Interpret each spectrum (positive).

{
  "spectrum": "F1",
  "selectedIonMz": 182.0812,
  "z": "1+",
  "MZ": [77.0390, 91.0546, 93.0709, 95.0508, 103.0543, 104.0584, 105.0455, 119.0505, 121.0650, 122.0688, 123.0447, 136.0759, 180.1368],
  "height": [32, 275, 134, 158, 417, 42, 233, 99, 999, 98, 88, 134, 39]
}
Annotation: Likely formula C9H11NO3 ([M+H]+, ion C9H12NO3+). Estimated probability 0.92. It comes off at 0.4 min.
Peak assignments: 91.0546 C7H7+ (loss of C2H5NO3); 93.0709 C7H9+ (loss of C2H3NO3); 103.0543 C8H7+ (loss of CH5NO3); 121.0650 C8H9O+ (loss of CH3NO2); 123.0447 C7H7O2+ (loss of C2H5NO); 136.0759 C8H10NO+ (loss of CH2O2)
Candidates for C9H11NO3 [M+H]+, with the chance of each: 2-(4-hydroxyphenyl)ethyl carbamate, NC(=O)OCCc1ccc(O)cc1: 34%; Styramate, NC(=O)OCC(O)c1ccccc1: 15%; 2-(4-hydroxyphenyl)ethylcarbamic acid, O=C(O)NCCc1ccc(O)cc1: 3%; something else: 48%

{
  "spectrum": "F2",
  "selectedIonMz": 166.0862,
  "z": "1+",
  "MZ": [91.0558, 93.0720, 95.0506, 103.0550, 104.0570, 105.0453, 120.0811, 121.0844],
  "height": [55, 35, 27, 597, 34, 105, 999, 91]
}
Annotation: Neutral formula C9H11NO2 ([M+H]+); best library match Phenylalanine, SMILES NC(Cc1ccccc1)C(=O)O. Isomers are not excluded. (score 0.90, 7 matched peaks). It comes off at 0.5 min.
Peak assignments: 103.0550 C8H7+ (loss of CH5NO2); 120.0811 C8H10N+ phenylalanine immonium

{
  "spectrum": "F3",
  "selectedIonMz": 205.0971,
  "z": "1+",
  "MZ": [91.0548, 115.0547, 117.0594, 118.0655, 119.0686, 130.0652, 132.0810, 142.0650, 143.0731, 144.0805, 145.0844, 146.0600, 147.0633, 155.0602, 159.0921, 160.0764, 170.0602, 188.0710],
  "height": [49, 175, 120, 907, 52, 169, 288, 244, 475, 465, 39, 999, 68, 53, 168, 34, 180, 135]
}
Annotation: [M+H]+ of Tryptophan (C11H12N2O2); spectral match. NC(Cc1c[nH]c2ccccc12)C(=O)O. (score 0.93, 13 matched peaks). It comes off at 0.9 min.
Peak assignments: 91.0548 C7H7+; 115.0547 C9H7+ (loss of C2H6N2O2); 118.0655 C8H8N+ from *c1c[nH]c2ccccc12; 130.0652 C9H8N+ indolylmethyl (quinolinium); 132.0810 C9H10N+ from *Cc1c[nH]c2ccccc12; 142.0650 C10H8N+ (loss of CH5NO2); 143.0731 C10H9N+•; 144.0805 C10H10N+ (loss of CH3NO2); 146.0600 C9H8NO+ (loss of C2H5NO); 159.0921 C10H11N2+ tryptophan immonium; 170.0602 C11H8NO+ (loss of H2O + NH3); 188.0710 C11H10NO2+ (loss of NH3)

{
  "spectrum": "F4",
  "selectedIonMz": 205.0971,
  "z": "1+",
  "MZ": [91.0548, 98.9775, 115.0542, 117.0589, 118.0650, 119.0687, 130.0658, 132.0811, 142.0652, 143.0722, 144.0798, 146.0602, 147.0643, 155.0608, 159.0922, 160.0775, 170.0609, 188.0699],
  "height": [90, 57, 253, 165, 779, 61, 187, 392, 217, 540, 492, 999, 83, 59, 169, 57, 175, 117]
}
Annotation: [M+H]+, C11H12N2O2, NC(Cc1c[nH]c2ccccc12)C(=O)O, Tryptophan [level 2] No standard was run, so an isomer is possible. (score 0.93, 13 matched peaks). It comes off at 1.0 min.
Peak assignments: 91.0548 C7H7+; 115.0542 C9H7+ (loss of C2H6N2O2); 118.0650 C8H8N+ from *c1c[nH]c2ccccc12; 130.0658 C9H8N+ indolylmethyl (quinolinium); 132.0811 C9H10N+ from *Cc1c[nH]c2ccccc12; 142.0652 C10H8N+ (loss of CH5NO2); 143.0722 C10H9N+•; 146.0602 C9H8NO+ (loss of C2H5NO); 159.0922 C10H11N2+ tryptophan immonium; 170.0609 C11H8NO+ (loss of H2O + NH3); 188.0699 C11H10NO2+ (loss of NH3)

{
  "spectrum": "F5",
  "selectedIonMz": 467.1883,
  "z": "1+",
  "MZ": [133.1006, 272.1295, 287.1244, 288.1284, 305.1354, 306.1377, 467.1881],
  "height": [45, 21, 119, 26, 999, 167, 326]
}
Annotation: Likely formula C21H32O10 ([M+Na]+, ion C21H32NaO10+). Estimated probability 0.98. It comes off at 1.5 min.
Peak assignments: 133.1006 C10H13+; 287.1244 C15H20NaO4+; 305.1354 C15H22NaO5+; 467.1881 precursor

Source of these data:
Source given for the study: food metagenome
MS platform: maXis
Method: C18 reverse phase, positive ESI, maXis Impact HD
Extract: ethanol-water
Material: food
Study: GFOP - Food - Plate1-26;28
Repository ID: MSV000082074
